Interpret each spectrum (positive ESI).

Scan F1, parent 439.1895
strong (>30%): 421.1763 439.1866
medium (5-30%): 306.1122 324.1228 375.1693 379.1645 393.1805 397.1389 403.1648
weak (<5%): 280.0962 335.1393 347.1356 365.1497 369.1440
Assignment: Best ion formula, uncertain: C24H27N2O6+. Observed at 1950 s.
Peak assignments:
  280.0962 C17H14NO3+
  306.1122 C19H16NO3+
  324.1228 C19H18NO4+
  379.1645 C22H23N2O4+
  393.1805 C23H25N2O4+
  397.1389 C21H21N2O6+
  403.1648 C24H23N2O4+
  421.1763 C24H25N2O5+
  439.1866 precursor

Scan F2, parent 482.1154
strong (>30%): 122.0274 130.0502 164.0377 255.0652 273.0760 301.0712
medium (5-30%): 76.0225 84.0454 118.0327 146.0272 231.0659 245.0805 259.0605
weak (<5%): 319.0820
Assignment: Likely formula C21H23NO10S ([M+H]+, ion C21H24NO10S+). Observed at 1950 s.
Peak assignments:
  76.0225 C2H6NS+
  84.0454 C4H6NO+
  118.0327 C4H8NOS+
  122.0274 C3H8NO2S+
  130.0502 C5H8NO3+
  146.0272 C5H8NO2S+
  164.0377 C5H10NO3S+
  231.0659 C13H11O4+
  245.0805 C14H13O4+
  255.0652 C15H11O4+
  259.0605 C14H11O5+
  273.0760 C15H13O5+
  301.0712 C16H13O6+
Possible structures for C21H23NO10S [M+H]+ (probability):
  CC(=O)NC(CSC12CC(CC(=O)O)OC(C)C1(O)C(=O)c1c(O)cccc1C2=O)C(=O)O, p=19%
  other, p=81%

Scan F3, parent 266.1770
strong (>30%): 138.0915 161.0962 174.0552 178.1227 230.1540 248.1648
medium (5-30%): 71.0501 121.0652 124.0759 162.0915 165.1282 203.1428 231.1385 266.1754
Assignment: The ion is C15H24NO3+. Observed at 1950 s.
Peak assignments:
  71.0501 C4H7O+
  121.0652 C8H9O+
  124.0759 C7H10NO+
  138.0915 C8H12NO+
  161.0962 C11H13O+
  162.0915 C10H12NO+
  165.1282 C11H17O+
  178.1227 C11H16NO+
  203.1428 C14H19O+
  230.1540 C15H20NO+
  231.1385 C15H19O2+
  248.1648 C15H22NO2+
  266.1754 precursor

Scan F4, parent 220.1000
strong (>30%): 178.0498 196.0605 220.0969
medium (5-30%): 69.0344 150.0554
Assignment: No annotation. Observed at 1951 s.

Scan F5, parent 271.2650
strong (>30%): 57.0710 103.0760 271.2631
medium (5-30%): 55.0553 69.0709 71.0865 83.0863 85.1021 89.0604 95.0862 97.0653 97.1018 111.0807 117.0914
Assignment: Likely formula C17H34O2 ([M+H]+, ion C17H35O2+). Class: Fatty Acyls. Observed at 1951 s.
Peak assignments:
  55.0553 C4H7+
  57.0710 C4H9+
  69.0709 C5H9+
  71.0865 C5H11+
  83.0863 C6H11+
  85.1021 C6H13+
  95.0862 C7H11+
  97.0653 C6H9O+
  97.1018 C7H13+
  103.0760 C5H11O2+
  111.0807 C7H11O+
  117.0914 C6H13O2+
  271.2631 precursor
Possible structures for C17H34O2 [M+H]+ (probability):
  Methyl hexadecanoate, CCCCCCCCCCCCCCCC(=O)OC, p=38%
  other, p=62%

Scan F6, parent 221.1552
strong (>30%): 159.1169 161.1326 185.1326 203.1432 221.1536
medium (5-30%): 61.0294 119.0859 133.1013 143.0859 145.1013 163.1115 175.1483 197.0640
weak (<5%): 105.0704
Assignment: The ion is C14H21O2+. Observed at 1952 s.
Peak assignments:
  61.0294 C2H5O2+
  105.0704 C8H9+
  119.0859 C9H11+
  133.1013 C10H13+
  143.0859 C11H11+
  145.1013 C11H13+
  159.1169 C12H15+
  161.1326 C12H17+
  163.1115 C11H15O+
  175.1483 C13H19+
  185.1326 C14H17+
  203.1432 C14H19O+
  221.1536 precursor

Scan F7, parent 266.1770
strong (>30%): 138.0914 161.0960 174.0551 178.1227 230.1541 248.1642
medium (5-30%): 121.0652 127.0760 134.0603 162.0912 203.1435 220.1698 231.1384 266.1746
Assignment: The ion is C15H24NO3+. Observed at 1952 s.
Peak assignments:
  121.0652 C8H9O+
  127.0760 C7H11O2+
  134.0603 C8H8NO+
  138.0914 C8H12NO+
  161.0960 C11H13O+
  162.0912 C10H12NO+
  178.1227 C11H16NO+
  203.1435 C14H19O+
  220.1698 C14H22NO+
  230.1541 C15H20NO+
  231.1384 C15H19O2+
  248.1642 C15H22NO2+
  266.1746 precursor

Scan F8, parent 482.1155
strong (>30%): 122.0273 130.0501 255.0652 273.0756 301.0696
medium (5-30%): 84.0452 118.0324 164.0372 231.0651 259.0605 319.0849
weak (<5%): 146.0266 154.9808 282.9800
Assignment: Likely formula C21H23NO10S ([M+H]+, ion C21H24NO10S+). Observed at 1952 s.
Peak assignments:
  84.0452 C4H6NO+
  118.0324 C4H8NOS+
  122.0273 C3H8NO2S+
  130.0501 C5H8NO3+
  146.0266 C5H8NO2S+
  164.0372 C5H10NO3S+
  231.0651 C13H11O4+
  255.0652 C15H11O4+
  259.0605 C14H11O5+
  301.0696 C20H13OS+
  319.0849 C13H19O7S+
Possible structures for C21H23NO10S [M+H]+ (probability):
  CC(=O)NC(CSC12CC(CC(=O)O)OC(C)C1(O)C(=O)c1c(O)cccc1C2=O)C(=O)O, p=19%
  other, p=81%

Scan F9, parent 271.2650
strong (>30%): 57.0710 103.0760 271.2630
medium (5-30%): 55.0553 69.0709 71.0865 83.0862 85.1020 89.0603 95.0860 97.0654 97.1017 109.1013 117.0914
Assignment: Likely formula C17H34O2 ([M+H]+, ion C17H35O2+). Class: Fatty Acyls. Observed at 1953 s.
Peak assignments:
  55.0553 C4H7+
  57.0710 C4H9+
  69.0709 C5H9+
  71.0865 C5H11+
  83.0862 C6H11+
  85.1020 C6H13+
  95.0860 C7H11+
  97.0654 C6H9O+
  97.1017 C7H13+
  103.0760 C5H11O2+
  109.1013 C8H13+
  117.0914 C6H13O2+
  271.2630 precursor
Possible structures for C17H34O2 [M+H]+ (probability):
  Methyl hexadecanoate, CCCCCCCCCCCCCCCC(=O)OC, p=38%
  other, p=62%

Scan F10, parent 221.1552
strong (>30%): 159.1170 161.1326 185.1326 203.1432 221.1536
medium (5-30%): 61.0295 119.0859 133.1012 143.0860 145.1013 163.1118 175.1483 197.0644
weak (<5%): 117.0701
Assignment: The ion is C14H21O2+. Observed at 1953 s.
Peak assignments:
  61.0295 C2H5O2+
  117.0701 C9H9+
  119.0859 C9H11+
  133.1012 C10H13+
  143.0860 C11H11+
  145.1013 C11H13+
  159.1170 C12H15+
  161.1326 C12H17+
  163.1118 C11H15O+
  175.1483 C13H19+
  185.1326 C14H17+
  203.1432 C14H19O+
  221.1536 precursor

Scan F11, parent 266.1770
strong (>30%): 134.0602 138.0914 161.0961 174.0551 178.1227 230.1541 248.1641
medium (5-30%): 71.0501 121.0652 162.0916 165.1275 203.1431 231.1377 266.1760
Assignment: The ion is C15H24NO3+. Observed at 1953 s.
Peak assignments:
  71.0501 C4H7O+
  121.0652 C8H9O+
  134.0602 C8H8NO+
  138.0914 C8H12NO+
  161.0961 C11H13O+
  162.0916 C10H12NO+
  165.1275 C11H17O+
  178.1227 C11H16NO+
  203.1431 C14H19O+
  230.1541 C15H20NO+
  231.1377 C15H19O2+
  248.1641 C15H22NO2+
  266.1760 precursor

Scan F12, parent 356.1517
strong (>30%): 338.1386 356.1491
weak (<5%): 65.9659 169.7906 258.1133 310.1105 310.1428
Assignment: Best ion formula, uncertain: C20H22NO5+. Observed at 1954 s.
Peak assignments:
  258.1133 C15H16NO3+
  310.1428 C19H20NO3+
  338.1386 C20H20NO4+
  356.1491 precursor

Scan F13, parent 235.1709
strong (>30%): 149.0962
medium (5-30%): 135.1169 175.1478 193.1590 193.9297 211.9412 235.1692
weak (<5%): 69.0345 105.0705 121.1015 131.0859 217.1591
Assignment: The ion is C15H23O2+. Observed at 1954 s.
Peak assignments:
  131.0859 C10H11+
  135.1169 C10H15+
  149.0962 C10H13O+
  175.1478 C13H19+
  193.1590 C13H21O+
  217.1591 C15H21O+
  235.1692 precursor

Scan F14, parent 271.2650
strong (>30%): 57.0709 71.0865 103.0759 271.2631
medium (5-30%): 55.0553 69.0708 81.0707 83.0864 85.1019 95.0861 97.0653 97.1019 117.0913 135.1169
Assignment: Likely formula C17H34O2 ([M+H]+, ion C17H35O2+). Class: Fatty Acyls. Observed at 1954 s.
Peak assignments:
  55.0553 C4H7+
  57.0709 C4H9+
  69.0708 C5H9+
  71.0865 C5H11+
  81.0707 C6H9+
  83.0864 C6H11+
  85.1019 C6H13+
  95.0861 C7H11+
  97.0653 C6H9O+
  97.1019 C7H13+
  103.0759 C5H11O2+
  117.0913 C6H13O2+
  135.1169 C10H15+
  271.2631 precursor
Possible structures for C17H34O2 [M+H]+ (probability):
  Methyl hexadecanoate, CCCCCCCCCCCCCCCC(=O)OC, p=38%
  other, p=62%

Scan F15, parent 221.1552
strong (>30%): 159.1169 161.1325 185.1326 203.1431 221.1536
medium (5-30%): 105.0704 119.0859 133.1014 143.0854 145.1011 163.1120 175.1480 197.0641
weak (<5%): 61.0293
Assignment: Likely formula C14H20O2 ([M+H]+, ion C14H21O2+). Observed at 1955 s.
Peak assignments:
  105.0704 C8H9+
  119.0859 C9H11+
  133.1014 C10H13+
  143.0854 C11H11+
  145.1011 C11H13+
  159.1169 C12H15+
  161.1325 C12H17+
  163.1120 C11H15O+
  175.1480 C13H19+
  185.1326 C14H17+
  203.1431 C14H19O+
  221.1536 precursor

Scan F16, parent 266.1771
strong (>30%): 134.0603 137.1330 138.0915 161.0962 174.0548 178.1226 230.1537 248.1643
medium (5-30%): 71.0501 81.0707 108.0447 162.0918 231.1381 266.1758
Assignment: The ion is C15H24NO3+. Observed at 1955 s.
Peak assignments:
  71.0501 C4H7O+
  81.0707 C6H9+
  108.0447 C6H6NO+
  134.0603 C8H8NO+
  137.1330 C10H17+
  138.0915 C8H12NO+
  161.0962 C11H13O+
  162.0918 C10H12NO+
  178.1226 C11H16NO+
  230.1537 C15H20NO+
  231.1381 C15H19O2+
  248.1643 C15H22NO2+
  266.1758 precursor

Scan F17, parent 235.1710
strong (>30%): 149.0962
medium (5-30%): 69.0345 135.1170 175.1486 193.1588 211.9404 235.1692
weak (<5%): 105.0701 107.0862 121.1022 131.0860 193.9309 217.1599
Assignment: The ion is C15H23O2+. Observed at 1955 s.
Peak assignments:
  69.0345 C4H5O+
  105.0701 C8H9+
  107.0862 C8H11+
  135.1170 C10H15+
  149.0962 C10H13O+
  175.1486 C13H19+
  193.1588 C13H21O+
  217.1599 C15H21O+
  235.1692 precursor

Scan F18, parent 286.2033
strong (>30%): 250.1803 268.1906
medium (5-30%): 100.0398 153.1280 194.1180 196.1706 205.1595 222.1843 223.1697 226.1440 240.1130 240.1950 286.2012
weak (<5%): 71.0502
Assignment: The ion is C15H28NO4+. Observed at 1955 s.
Peak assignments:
  71.0502 C4H7O+
  100.0398 C4H6NO2+
  153.1280 C10H17O+
  196.1706 C12H22NO+
  205.1595 C14H21O+
  223.1697 C14H23O2+
  226.1440 C12H20NO3+
  250.1803 C15H24NO2+
  268.1906 C15H26NO3+
  286.2012 precursor

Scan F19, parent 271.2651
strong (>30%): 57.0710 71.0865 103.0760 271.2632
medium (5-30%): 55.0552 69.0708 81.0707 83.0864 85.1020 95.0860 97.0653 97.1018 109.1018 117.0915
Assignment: Likely formula C17H34O2 ([M+H]+, ion C17H35O2+). Class: Fatty Acyls. Observed at 1956 s.
Peak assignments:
  55.0552 C4H7+
  57.0710 C4H9+
  69.0708 C5H9+
  71.0865 C5H11+
  81.0707 C6H9+
  83.0864 C6H11+
  85.1020 C6H13+
  95.0860 C7H11+
  97.0653 C6H9O+
  97.1018 C7H13+
  103.0760 C5H11O2+
  109.1018 C8H13+
  117.0915 C6H13O2+
  271.2632 precursor
Possible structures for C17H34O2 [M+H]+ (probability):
  Methyl hexadecanoate, CCCCCCCCCCCCCCCC(=O)OC, p=38%
  other, p=62%

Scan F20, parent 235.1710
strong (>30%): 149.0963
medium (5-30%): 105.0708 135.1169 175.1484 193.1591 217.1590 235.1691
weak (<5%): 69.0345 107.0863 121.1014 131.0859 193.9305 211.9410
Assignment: The ion is C15H23O2+. Observed at 1956 s.
Peak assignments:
  69.0345 C4H5O+
  105.0708 C8H9+
  107.0863 C8H11+
  131.0859 C10H11+
  135.1169 C10H15+
  149.0963 C10H13O+
  175.1484 C13H19+
  193.1591 C13H21O+
  217.1590 C15H21O+
  235.1691 precursor

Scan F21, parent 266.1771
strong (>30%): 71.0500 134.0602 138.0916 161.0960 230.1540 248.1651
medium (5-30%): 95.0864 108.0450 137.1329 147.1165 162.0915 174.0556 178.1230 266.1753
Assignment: The ion is C15H24NO3+. Observed at 1957 s.
Peak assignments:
  71.0500 C4H7O+
  95.0864 C7H11+
  108.0450 C6H6NO+
  134.0602 C8H8NO+
  137.1329 C10H17+
  138.0916 C8H12NO+
  147.1165 C11H15+
  161.0960 C11H13O+
  162.0915 C10H12NO+
  178.1230 C11H16NO+
  230.1540 C15H20NO+
  248.1651 C15H22NO2+
  266.1753 precursor

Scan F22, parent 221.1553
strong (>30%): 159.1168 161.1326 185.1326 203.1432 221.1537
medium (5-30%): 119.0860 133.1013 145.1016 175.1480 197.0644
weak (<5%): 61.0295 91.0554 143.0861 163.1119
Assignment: The ion is C14H21O2+. Observed at 1957 s.
Peak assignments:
  119.0860 C9H11+
  133.1013 C10H13+
  143.0861 C11H11+
  145.1016 C11H13+
  159.1168 C12H15+
  161.1326 C12H17+
  163.1119 C11H15O+
  175.1480 C13H19+
  185.1326 C14H17+
  203.1432 C14H19O+
  221.1537 precursor

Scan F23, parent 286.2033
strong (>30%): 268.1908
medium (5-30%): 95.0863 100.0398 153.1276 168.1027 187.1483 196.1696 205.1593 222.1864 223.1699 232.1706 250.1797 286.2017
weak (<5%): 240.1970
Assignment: The ion is C15H28NO4+. Observed at 1957 s.
Peak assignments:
  95.0863 C7H11+
  100.0398 C4H6NO2+
  153.1276 C10H17O+
  168.1027 C9H14NO2+
  187.1483 C14H19+
  196.1696 C12H22NO+
  205.1593 C14H21O+
  222.1864 C14H24NO+
  223.1699 C14H23O2+
  232.1706 C15H22NO+
  240.1970 C14H26NO2+
  250.1797 C15H24NO2+
  268.1908 C15H26NO3+
  286.2017 precursor

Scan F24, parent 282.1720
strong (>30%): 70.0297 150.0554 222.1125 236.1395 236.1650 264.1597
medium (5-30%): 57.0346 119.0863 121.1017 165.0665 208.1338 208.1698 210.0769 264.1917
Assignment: The ion is C15H24NO4+. Observed at 1957 s.
Peak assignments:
  57.0346 C3H5O+
  70.0297 C3H4NO+
  119.0863 C9H11+
  121.1017 C9H13+
  150.0554 C8H8NO2+
  208.1338 C12H18NO2+
  208.1698 C13H22NO+
  210.0769 C10H12NO4+
  222.1125 C12H16NO3+
  236.1650 C14H22NO2+
  264.1597 C15H22NO3+

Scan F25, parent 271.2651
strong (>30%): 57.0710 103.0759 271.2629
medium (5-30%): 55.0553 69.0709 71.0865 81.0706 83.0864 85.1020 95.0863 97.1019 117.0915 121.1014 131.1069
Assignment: Likely formula C17H34O2 ([M+H]+, ion C17H35O2+). Class: Fatty Acyls. Observed at 1957 s.
Peak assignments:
  55.0553 C4H7+
  57.0710 C4H9+
  69.0709 C5H9+
  71.0865 C5H11+
  81.0706 C6H9+
  83.0864 C6H11+
  85.1020 C6H13+
  95.0863 C7H11+
  97.1019 C7H13+
  103.0759 C5H11O2+
  117.0915 C6H13O2+
  121.1014 C9H13+
  131.1069 C7H15O2+
  271.2629 precursor
Possible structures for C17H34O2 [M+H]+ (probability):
  Methyl hexadecanoate, CCCCCCCCCCCCCCCC(=O)OC, p=38%
  other, p=62%

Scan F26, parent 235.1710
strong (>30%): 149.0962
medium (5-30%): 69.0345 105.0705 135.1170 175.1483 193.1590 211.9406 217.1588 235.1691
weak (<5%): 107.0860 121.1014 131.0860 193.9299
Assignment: The ion is C15H23O2+. Observed at 1958 s.
Peak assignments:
  69.0345 C4H5O+
  105.0705 C8H9+
  107.0860 C8H11+
  131.0860 C10H11+
  135.1170 C10H15+
  149.0962 C10H13O+
  175.1483 C13H19+
  193.1590 C13H21O+
  217.1588 C15H21O+
  235.1691 precursor

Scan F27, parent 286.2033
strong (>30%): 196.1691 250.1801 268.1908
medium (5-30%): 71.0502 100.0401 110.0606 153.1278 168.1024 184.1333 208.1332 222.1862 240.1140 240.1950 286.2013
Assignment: The ion is C15H28NO4+. Observed at 1958 s.
Peak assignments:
  71.0502 C4H7O+
  100.0401 C4H6NO2+
  110.0606 C6H8NO+
  153.1278 C10H17O+
  168.1024 C9H14NO2+
  184.1333 C10H18NO2+
  196.1691 C12H22NO+
  208.1332 C12H18NO2+
  222.1862 C14H24NO+
  250.1801 C15H24NO2+
  268.1908 C15H26NO3+
  286.2013 precursor

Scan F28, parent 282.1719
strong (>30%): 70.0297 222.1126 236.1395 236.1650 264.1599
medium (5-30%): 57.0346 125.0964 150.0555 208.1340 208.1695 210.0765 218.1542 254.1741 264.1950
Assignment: The ion is C15H24NO4+. Observed at 1958 s.
Peak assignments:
  57.0346 C3H5O+
  70.0297 C3H4NO+
  125.0964 C8H13O+
  150.0555 C8H8NO2+
  208.1340 C12H18NO2+
  208.1695 C13H22NO+
  210.0765 C10H12NO4+
  218.1542 C14H20NO+
  222.1126 C12H16NO3+
  236.1650 C14H22NO2+
  264.1599 C15H22NO3+

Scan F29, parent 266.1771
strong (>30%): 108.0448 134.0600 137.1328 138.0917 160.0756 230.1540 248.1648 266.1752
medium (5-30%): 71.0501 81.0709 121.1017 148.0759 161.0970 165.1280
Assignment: The ion is C15H24NO3+. Observed at 1958 s.
Peak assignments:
  71.0501 C4H7O+
  81.0709 C6H9+
  108.0448 C6H6NO+
  121.1017 C9H13+
  134.0600 C8H8NO+
  137.1328 C10H17+
  138.0917 C8H12NO+
  148.0759 C9H10NO+
  161.0970 C11H13O+
  165.1280 C11H17O+
  230.1540 C15H20NO+
  248.1648 C15H22NO2+
  266.1752 precursor

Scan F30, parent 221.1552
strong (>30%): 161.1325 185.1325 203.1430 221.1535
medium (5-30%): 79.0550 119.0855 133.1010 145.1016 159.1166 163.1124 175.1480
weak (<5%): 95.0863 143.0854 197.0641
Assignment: Likely formula C14H20O2 ([M+H]+, ion C14H21O2+). Observed at 1958 s.
Peak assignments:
  79.0550 C6H7+
  95.0863 C7H11+
  119.0855 C9H11+
  133.1010 C10H13+
  143.0854 C11H11+
  145.1016 C11H13+
  159.1166 C12H15+
  161.1325 C12H17+
  163.1124 C11H15O+
  175.1480 C13H19+
  185.1325 C14H17+
  203.1430 C14H19O+
  221.1535 precursor

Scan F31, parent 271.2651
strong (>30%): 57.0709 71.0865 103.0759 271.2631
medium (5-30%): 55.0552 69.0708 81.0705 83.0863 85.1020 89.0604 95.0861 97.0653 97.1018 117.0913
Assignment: Likely formula C17H34O2 ([M+H]+, ion C17H35O2+). Class: Fatty Acyls. Observed at 1959 s.
Peak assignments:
  55.0552 C4H7+
  57.0709 C4H9+
  69.0708 C5H9+
  71.0865 C5H11+
  81.0705 C6H9+
  83.0863 C6H11+
  85.1020 C6H13+
  95.0861 C7H11+
  97.0653 C6H9O+
  97.1018 C7H13+
  103.0759 C5H11O2+
  117.0913 C6H13O2+
  271.2631 precursor
Possible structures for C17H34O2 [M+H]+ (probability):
  Methyl hexadecanoate, CCCCCCCCCCCCCCCC(=O)OC, p=38%
  other, p=62%

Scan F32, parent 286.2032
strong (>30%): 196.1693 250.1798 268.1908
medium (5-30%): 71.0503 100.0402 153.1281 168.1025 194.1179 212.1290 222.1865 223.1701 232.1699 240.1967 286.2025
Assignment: The ion is C15H28NO4+. Observed at 1959 s.
Peak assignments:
  71.0503 C4H7O+
  100.0402 C4H6NO2+
  153.1281 C10H17O+
  168.1025 C9H14NO2+
  196.1693 C12H22NO+
  212.1290 C11H18NO3+
  222.1865 C14H24NO+
  223.1701 C14H23O2+
  232.1699 C15H22NO+
  240.1967 C14H26NO2+
  250.1798 C15H24NO2+
  268.1908 C15H26NO3+
  286.2025 precursor

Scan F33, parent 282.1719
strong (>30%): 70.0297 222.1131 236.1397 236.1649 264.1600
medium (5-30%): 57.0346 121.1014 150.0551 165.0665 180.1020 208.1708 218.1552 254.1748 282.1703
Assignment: The ion is C15H24NO4+. Observed at 1960 s.
Peak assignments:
  57.0346 C3H5O+
  70.0297 C3H4NO+
  121.1014 C9H13+
  150.0551 C8H8NO2+
  180.1020 C10H14NO2+
  208.1708 C13H22NO+
  218.1552 C14H20NO+
  222.1131 C12H16NO3+
  236.1649 C14H22NO2+
  254.1748 C14H24NO3+
  264.1600 C15H22NO3+
  282.1703 precursor

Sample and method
Organism or sample type: Streptomyces coelicolor
Acquired on: Diones UltiMate 3000
Preparation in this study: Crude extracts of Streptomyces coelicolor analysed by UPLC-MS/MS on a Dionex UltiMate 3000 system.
Project: Streptomyces data August 2019
